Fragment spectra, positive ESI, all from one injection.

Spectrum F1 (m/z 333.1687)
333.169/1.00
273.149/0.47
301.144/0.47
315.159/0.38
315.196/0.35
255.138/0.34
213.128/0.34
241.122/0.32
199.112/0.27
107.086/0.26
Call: Fragments: 315.159 C19H23O4+, 301.144 C18H21O4+, 273.149 C17H21O3+, 255.138 C17H19O2+, 241.122 C16H17O2+, 213.128 C15H17O+. Ion formula C19H25O5+; adduct and structure open. Retention time: 4.8 min.

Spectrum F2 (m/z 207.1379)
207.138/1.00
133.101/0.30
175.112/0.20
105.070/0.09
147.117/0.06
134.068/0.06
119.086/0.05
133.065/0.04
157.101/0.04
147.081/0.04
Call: Assigned ions: 175.112 C12H15O+, 133.101 C10H13+. Ion formula C13H19O2+; adduct and structure open. Retention time: 4.9 min.

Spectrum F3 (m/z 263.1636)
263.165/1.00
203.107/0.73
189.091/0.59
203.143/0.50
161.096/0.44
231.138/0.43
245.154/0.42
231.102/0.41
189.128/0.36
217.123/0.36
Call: Assigned ions: 203.143 C14H19O+, 203.107 C13H15O2+, 189.091 C12H13O2+, 161.096 C11H13O+. Ion formula C16H23O3+; adduct and structure open. Retention time: 4.9 min.

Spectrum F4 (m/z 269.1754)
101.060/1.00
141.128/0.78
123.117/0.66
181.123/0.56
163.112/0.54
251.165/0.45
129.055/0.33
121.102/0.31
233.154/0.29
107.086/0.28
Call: Main product ions: 141.128 C9H17O+, 101.060 C5H9O2+. Ion formula C15H25O4+; adduct and structure open. Retention time: 4.9 min.

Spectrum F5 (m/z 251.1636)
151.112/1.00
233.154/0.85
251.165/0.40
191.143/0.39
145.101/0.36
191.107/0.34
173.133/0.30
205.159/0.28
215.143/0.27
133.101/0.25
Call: Fragments: 233.154 C15H21O2+, 191.143 C13H19O+, 191.107 C12H15O2+, 173.133 C13H17+, 151.112 C10H15O+, 145.101 C11H13+. Ion formula C15H23O3+; adduct and structure open. Co-elutes with F4, which gives this ion as a fragment: possibly formed in the source. Retention time: 4.9 min.

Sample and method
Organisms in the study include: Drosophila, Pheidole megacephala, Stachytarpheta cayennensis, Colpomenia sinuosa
MS platform: Q Exactive
Preparation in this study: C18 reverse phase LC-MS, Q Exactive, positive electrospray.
Material: seawater dissolved organic matter
Latitude and longitude as deposited: 21.64 N, 158.06 W
Extract: methanol (100%)
Method: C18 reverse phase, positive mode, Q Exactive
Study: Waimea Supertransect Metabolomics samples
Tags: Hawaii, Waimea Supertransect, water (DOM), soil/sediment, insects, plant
